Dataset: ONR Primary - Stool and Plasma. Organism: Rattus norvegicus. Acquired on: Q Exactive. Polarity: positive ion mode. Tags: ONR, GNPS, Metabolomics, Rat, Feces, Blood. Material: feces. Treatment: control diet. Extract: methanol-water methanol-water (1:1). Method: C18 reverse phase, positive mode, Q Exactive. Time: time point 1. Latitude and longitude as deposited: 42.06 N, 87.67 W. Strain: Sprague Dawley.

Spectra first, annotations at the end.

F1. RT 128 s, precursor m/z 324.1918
over 70%	324.191 [C16H26N3O4+ (precursor)]
30 to 70%	84.081 [C5H10N+] 165.102 [C9H13N2O+]
10 to 30%	70.066 [C4H8N+] 121.076 [C7H9N2+] 130.086 [C6H12NO2+] 147.092 [C9H11N2+] 149.071 [C8H9N2O+] 210.124 [C10H16N3O2+] 211.107 [C10H15N2O3+]
up to 10%	86.097 [C5H12N+] 110.071 [C5H8N3+] 140.070 [C7H10NO2+] 280.166 [C14H22N3O3+ (C2H4O lost)]
F2. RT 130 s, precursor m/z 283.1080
over 70%	188.071 [C11H10NO2+ (C5H5NO lost)]
30 to 70%	146.060 [C9H8NO+]
10 to 30%	84.081 96.045 [C5H6NO+] 144.081 [C10H10N+]
up to 10%	70.066 [C4H8N+] 118.065 [C8H8N+] 170.060 [C11H8NO+] 189.074 283.108 [C16H15N2O3+ (precursor)]
F3. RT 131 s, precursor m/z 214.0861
over 70%	168.081 [C12H10N+ (CH2O2 lost)]
30 to 70%	154.065 [C11H8N+ (C2H4O2 lost)]
10 to 30%	70.066 84.081 110.097 141.066 169.087 196.076 [C13H10NO+ (H2O lost)] 214.086 [C13H12NO2+ (precursor)]
up to 10%	72.082 105.070 [C8H9+] 116.071 170.095 172.075 [C11H10NO+ (C2H2O lost)]
F4. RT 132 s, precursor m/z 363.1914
over 70%	363.191 [C19H27N2O5+ (precursor)]
10 to 30%	263.139 [C14H19N2O3+]
up to 10%	55.055 [C4H7+] 70.066 [C4H8N+] 83.050 [C5H7O+] 84.081 [C5H10N+] 86.097 [C5H12N+] 101.060 [C5H9O2+] 116.071 [C5H10NO2+] 163.086 [C9H11N2O+] 245.126 264.142 333.181 [C18H25N2O4+ (CH2O lost)] 345.182 [C19H25N2O4+ (H2O lost)]
F5. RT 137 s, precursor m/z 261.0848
over 70%	261.085 [C11H14N2NaO4+ (precursor)]
30 to 70%	84.081 [C5H10N+]
10 to 30%	86.097 [C5H12N+]
up to 10%	55.055 [C4H7+] 70.066 [C4H8N+] 72.082 113.113 114.030 116.115 182.080 216.100 234.125 244.109
F6. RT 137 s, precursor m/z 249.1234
over 70%	84.081 [C5H10N+] 249.124 [C13H17N2O3+ (precursor)]
30 to 70%	232.097 [C13H14NO3+ (NH3 lost)]
10 to 30%	67.926 70.066 [C4H8N+] 72.082 [C4H10N+] 81.070 [C6H9+] 130.065 [C9H8N+] 149.071 [C8H9N2O+] 158.061 [C10H8NO+ (C3H9NO2 lost)]
F7. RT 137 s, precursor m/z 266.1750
over 70%	266.175 [C15H24NO3+ (precursor)]
10 to 30%	84.081 [C5H10N+] 166.123 [C10H16NO+] 189.091 [C12H13O2+ (C3H11NO lost)] 224.128 [C12H18NO3+ (C3H6 lost)]
up to 10%	70.066 [C4H8N+] 101.060 [C5H9O2+] 108.081 [C7H10N+] 136.076 [C8H10NO+] 137.107 168.066 [C8H10NO3+ (C7H14 lost)] 187.076 204.139 [C13H18NO+ (C2H6O2 lost)] 221.164
F8. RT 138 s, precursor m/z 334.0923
over 70%	127.039 [C6H7O3+]
30 to 70%	84.081 [C5H10N+] 162.055 [C9H8NO2+]
10 to 30%	70.066 [C4H8N+] 190.050 [C10H8NO3+] 208.060 [C10H10NO4+] 287.139 288.087 [C15H14NO5+ (CH2O2 lost)]
up to 10%	82.066 [C5H8N+] 86.097 116.071 [C5H10NO2+] 188.034 [C10H6NO3+] 260.092 [C14H14NO4+ (C2H2O3 lost)] 274.104
F9. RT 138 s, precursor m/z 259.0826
over 70%	259.082 [C12H11N4O3+ (precursor)]
10 to 30%	188.082 [C10H10N3O+ (C2HNO2 lost)] 232.072 [C11H10N3O3+ (HCN lost)]
up to 10%	70.066 84.082 133.032 170.071 [C10H8N3+ (C2H3NO3 lost)] 190.097 194.118 214.061 [C11H8N3O2+ (CH3NO lost)] 216.077 [C11H10N3O2+ (HNCO lost)] 233.075 234.087 241.073 [C12H9N4O2+ (H2O lost)]
F10. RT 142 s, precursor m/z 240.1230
over 70%	194.118 [C11H16NO2+ (CH2O2 lost)] 240.123 [C12H18NO4+ (precursor)]
30 to 70%	84.081 [C5H10N+]
10 to 30%	126.055 [C6H8NO2+] 140.070 [C7H10NO2+] 222.113 [C12H16NO3+ (H2O lost)]
up to 10%	55.055 [C4H7+] 69.071 [C5H9+] 70.066 [C4H8N+] 86.097 [C5H12N+] 101.060 [C5H9O2+] 138.055 [C7H8NO2+] 139.123 175.123
F11. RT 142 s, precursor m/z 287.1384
over 70%	140.071 [C7H10NO2+] 269.128 [C16H17N2O2+ (H2O lost)] 287.138 [C16H19N2O3+ (precursor)]
30 to 70%	70.066 [C4H8N+] 84.082 [C5H10N+] 122.060 [C7H8NO+] 148.075 [C9H10NO+]
10 to 30%	72.081 [C4H10N+] 86.097 [C5H12N+] 187.087 [C11H11N2O+]
up to 10%	69.071 [C5H9+] 88.957 116.071 [C5H10NO2+] 251.118 [C16H15N2O+ (2 H2O lost)]
F12. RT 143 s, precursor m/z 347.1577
over 70%	347.158 [C16H24N2NaO5+ (precursor)]
30 to 70%	84.081 [C5H10N+]
10 to 30%	70.066 [C4H8N+] 86.097 [C5H12N+] 329.149
up to 10%	72.081 [C4H10N+] 84.045 [C4H6NO+] 110.072 116.071 [C5H10NO2+] 120.081 [C8H10N+] 123.042 [C5H8NaO2+] 130.086 [C6H12NO2+] 135.941 164.106 [C8H15NNaO+]

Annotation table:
F1 (324.1918): Formula only (level 4): C16H25N3O4, [M+H]+.
F2 (283.1080): Ion formula C16H15N2O3+; adduct and structure open.
Chance of each structure for C16H15N2O3 [M]+: O=C(O)C(Cc1c[nH]c2ccccc12)[n+]1cccc(O)c1 (in silico), p=0.23; other, p=0.77
F3 (214.0861): Ion formula C13H12NO2+; adduct and structure open.
F4 (363.1914): Level 4: C19H26N2O5 | [M+H]+.
F5 (261.0848): Ion formula C11H14N2NaO4+; adduct and structure open. This ion alone may not settle the call.
F6 (249.1234): Ion formula C13H17N2O3+; adduct and structure open.
Chance of each structure for C13H16N2O3 [M+H]+: CC(NCCc1c[nH]c2ccc(O)cc12)C(=O)O, p=0.27; other, p=0.73
F7 (266.1750): Ion formula C15H24NO3+; adduct and structure open.
F8 (334.0923): Ion C16H16NO7+; neutral C16H15NO7, RDBE 10; structure open.
F9 (259.0826): Likely formula C12H10N4O3 ([M+H]+, ion C12H11N4O3+).
Chance of each structure for C12H10N4O3 [M+H]+: 8-methoxy-7-methyl-1H-benzo[g]pteridine-2,4-dione, COc1cc2nc3[nH]c(=O)[nH]c(=O)c3nc2cc1C, p=0.09; 11-hydroxylumichrome, Cc1cc2nc3[nH]c(=O)[nH]c(=O)c3nc2cc1CO, p=0.07; other, p=0.84
F10 (240.1230): Ion formula C12H18NO4+; adduct and structure open.
F11 (287.1384): Best ion formula, uncertain: C16H19N2O3+. Possibly formed in the source.
F12 (347.1577): Ion formula C16H24N2NaO5+; adduct and structure open. This ion alone may not settle the call.
